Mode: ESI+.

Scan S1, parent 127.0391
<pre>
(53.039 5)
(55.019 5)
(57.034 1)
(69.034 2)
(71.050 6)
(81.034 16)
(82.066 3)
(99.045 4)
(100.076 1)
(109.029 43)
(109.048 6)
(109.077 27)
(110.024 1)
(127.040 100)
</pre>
The ion is C6H7O3+. It comes off at 3.5 min.

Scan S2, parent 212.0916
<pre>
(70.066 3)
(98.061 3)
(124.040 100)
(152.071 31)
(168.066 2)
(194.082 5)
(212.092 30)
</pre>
Assigned ions: 152.071 C8H10NO2+, 124.040 C6H6NO2+. The ion is C10H14NO4+. It comes off at 3.6 min.

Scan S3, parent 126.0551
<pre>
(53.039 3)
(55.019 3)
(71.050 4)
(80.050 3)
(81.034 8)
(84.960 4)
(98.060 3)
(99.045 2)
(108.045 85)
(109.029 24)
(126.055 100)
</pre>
Assigned ions: 109.029 C6H5O2+, 108.045 C6H6NO+, 81.034 C5H5O+. The ion is C6H8NO2+. It comes off at 3.7 min.

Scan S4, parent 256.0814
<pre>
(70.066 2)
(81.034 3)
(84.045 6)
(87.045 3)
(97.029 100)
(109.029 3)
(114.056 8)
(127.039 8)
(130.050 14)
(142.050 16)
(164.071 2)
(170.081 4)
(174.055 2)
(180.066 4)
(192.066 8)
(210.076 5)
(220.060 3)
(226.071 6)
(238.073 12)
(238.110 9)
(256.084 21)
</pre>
The ion is C11H14NO6+. It comes off at 3.5 min.

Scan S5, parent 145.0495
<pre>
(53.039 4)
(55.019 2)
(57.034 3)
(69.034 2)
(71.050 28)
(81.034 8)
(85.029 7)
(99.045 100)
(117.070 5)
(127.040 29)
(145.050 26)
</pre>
The ion is C6H9O4+. It comes off at 3.5 min.

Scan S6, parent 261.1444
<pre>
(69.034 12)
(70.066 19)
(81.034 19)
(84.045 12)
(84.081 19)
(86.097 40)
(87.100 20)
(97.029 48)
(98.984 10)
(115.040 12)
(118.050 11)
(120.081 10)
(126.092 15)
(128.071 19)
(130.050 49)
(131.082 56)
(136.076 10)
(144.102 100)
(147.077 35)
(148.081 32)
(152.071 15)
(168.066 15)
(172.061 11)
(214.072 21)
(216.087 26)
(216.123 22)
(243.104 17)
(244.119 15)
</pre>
The ion is C11H21N2O5+. It comes off at 3.6 min.

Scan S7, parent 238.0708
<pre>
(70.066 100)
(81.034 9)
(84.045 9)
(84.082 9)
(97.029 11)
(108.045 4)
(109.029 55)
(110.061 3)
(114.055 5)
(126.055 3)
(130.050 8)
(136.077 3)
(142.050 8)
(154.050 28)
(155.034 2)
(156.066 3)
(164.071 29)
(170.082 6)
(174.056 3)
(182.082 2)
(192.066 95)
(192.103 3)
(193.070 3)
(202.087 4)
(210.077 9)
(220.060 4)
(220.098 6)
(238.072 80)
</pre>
The ion is C11H12NO5+. It comes off at 3.5 min.

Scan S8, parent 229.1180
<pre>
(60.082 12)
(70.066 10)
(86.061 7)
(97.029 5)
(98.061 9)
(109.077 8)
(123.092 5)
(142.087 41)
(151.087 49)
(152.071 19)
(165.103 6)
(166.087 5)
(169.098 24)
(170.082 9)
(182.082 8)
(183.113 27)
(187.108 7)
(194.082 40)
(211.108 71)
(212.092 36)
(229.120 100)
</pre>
The ion is C10H17N2O4+. It comes off at 3.6 min.

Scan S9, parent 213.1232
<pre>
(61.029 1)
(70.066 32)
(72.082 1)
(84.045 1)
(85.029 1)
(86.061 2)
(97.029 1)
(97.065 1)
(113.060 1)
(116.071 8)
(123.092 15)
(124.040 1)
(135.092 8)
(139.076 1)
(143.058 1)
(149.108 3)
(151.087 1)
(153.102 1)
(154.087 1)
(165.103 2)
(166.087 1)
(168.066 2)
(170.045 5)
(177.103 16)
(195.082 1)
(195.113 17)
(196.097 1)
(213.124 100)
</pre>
The ion is C10H17N2O3+. It comes off at 3.5 min.

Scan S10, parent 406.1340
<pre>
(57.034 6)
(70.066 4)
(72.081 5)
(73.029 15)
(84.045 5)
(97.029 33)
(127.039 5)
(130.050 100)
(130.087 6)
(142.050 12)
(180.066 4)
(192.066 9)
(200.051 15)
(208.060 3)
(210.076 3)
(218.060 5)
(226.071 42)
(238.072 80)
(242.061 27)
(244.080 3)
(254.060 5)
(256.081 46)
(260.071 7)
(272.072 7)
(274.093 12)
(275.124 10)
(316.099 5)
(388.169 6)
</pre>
The ion is C16H24NO11+. It comes off at 3.7 min.

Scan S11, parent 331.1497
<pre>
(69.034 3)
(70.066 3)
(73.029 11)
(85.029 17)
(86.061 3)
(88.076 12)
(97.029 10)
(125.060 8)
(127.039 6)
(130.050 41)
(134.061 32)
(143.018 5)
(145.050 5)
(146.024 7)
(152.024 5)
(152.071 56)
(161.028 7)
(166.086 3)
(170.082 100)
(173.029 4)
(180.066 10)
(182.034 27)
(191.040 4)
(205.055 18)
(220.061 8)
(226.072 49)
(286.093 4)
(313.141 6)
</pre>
The ion is C14H23N2O7+. It comes off at 3.5 min.

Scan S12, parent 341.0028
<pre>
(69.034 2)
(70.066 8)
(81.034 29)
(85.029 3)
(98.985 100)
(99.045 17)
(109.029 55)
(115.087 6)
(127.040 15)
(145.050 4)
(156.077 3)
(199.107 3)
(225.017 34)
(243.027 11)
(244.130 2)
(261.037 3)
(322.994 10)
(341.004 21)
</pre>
Peaks explained: 243.027 C6H12O8P+, 127.040 C6H7O3+, 109.029 C6H5O2+, 99.045 C5H7O2+, 98.985 H4O4P+, 81.034 C5H5O+. Likely formula C6H14O12P2 ([M+H]+, ion C6H15O12P2+). It comes off at 3.7 min.
Structure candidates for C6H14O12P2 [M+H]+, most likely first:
  1,6-di-O-phosphono-fructose, O=C(COP(=O)(O)O)C(O)C(O)C(O)COP(=O)(O)O (16%)
  Fosfructose, O=P(O)(O)OCC1OC(O)(COP(=O)(O)O)C(O)C1O (14%)
  1D-Myo-inositol 1,3-bisphosphate, O=P(O)(O)OC1C(O)C(O)C(O)C(OP(=O)(O)O)C1O (9%)
  Glucose-1,6-diphosphate, O=P(O)(O)OCC1OC(OP(=O)(O)O)C(O)C(O)C1O (7%)
  O=P(O)(O)OCC1OC(O)C(OP(=O)(O)O)C(O)C1O (in silico) (4%)
  other (50%)

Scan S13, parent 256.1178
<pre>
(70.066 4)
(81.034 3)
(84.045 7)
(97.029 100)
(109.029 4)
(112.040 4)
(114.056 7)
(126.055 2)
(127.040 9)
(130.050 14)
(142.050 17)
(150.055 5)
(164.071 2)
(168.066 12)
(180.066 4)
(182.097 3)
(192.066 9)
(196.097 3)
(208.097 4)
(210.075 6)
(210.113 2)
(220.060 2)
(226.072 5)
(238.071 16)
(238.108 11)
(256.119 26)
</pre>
The ion is C12H18NO5+. It comes off at 3.7 min.

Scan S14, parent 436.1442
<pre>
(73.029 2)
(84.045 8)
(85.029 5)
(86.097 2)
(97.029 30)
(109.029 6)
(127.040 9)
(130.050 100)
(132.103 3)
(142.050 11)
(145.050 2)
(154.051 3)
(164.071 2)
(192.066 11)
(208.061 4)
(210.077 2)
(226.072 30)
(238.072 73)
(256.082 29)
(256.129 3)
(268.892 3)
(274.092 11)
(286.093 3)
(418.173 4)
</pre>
The ion is C17H26NO12+. It comes off at 3.6 min.

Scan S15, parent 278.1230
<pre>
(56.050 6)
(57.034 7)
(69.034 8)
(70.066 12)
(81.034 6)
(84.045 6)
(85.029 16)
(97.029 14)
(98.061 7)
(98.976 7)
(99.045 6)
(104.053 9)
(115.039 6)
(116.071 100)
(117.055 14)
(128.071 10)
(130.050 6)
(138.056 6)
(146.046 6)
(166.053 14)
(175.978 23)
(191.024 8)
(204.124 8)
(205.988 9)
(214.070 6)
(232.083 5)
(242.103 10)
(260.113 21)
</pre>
Likely formula C11H19NO7 ([M+H]+, ion C11H20NO7+). It comes off at 3.7 min.

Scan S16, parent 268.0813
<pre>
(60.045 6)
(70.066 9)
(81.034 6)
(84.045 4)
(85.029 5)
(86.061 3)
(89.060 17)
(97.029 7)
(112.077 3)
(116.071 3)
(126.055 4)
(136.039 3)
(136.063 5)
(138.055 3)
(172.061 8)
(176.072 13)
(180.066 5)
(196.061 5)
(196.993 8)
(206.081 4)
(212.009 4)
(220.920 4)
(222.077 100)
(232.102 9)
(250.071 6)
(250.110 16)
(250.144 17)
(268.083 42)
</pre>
Main product ions: 222.077 C11H12NO4+, 176.072 C10H10NO2+, 89.060 C4H9O2+. The ion is C12H14NO6+. It comes off at 3.7 min.

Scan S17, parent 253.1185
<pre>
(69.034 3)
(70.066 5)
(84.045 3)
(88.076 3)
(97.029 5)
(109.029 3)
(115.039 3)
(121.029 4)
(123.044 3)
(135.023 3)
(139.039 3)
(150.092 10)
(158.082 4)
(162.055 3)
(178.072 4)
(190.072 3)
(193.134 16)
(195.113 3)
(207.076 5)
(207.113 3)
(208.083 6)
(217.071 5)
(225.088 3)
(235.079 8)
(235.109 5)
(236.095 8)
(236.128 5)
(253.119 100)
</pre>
Assigned ions: 150.092 C9H12NO+, 97.029 C5H5O2+, 70.066 C4H8N+. The ion is C12H17N2O4+. It comes off at 3.7 min.

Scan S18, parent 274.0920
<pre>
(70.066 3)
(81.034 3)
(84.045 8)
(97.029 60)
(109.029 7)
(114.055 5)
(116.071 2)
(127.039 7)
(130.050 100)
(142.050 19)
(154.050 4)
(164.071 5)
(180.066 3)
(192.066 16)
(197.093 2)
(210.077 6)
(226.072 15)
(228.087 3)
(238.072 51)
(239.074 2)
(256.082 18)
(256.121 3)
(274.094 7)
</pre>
The ion is C11H16NO7+. It comes off at 3.7 min.
Structure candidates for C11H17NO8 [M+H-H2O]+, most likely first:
  N-Fructosyl pyroglutamate, O=C(O)C1CCC(=O)N1CC1(O)OC(CO)C(O)C1O (12%)
  O=C(O)C1CCC(=O)N1CC1(O)OCC(O)C(O)C1O (7%)
  O=C(CN1C(=O)CCC1C(=O)O)C(O)C(O)C(O)CO (4%)
  other (77%)

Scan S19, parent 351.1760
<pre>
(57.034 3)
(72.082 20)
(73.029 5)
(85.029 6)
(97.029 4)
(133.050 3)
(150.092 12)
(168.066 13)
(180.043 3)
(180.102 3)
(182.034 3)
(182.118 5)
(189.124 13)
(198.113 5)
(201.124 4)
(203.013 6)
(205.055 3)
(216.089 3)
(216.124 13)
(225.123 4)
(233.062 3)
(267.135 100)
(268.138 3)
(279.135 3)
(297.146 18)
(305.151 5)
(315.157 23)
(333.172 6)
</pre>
Likely formula C14H26N2O8 ([M+H]+, ion C14H27N2O8+). It comes off at 3.4 min.

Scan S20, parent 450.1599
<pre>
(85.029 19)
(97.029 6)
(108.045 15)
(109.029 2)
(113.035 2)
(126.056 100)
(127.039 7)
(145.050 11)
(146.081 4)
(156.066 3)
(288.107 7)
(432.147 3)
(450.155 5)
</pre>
Assigned ions: 145.050 C6H9O4+, 126.056 C6H8NO2+, 108.045 C6H6NO+, 85.029 C4H5O2+. The ion is C18H28NO12+. It comes off at 3.4 min.

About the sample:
Source given for the study: cereal vinegar sediment (food)
MS platform: Q Exactive HF-X
Extract: 80% methanol
Method: positive mode, HSS T3, Q Exactive HF-X
Material: cereal vinegar sediment
Title: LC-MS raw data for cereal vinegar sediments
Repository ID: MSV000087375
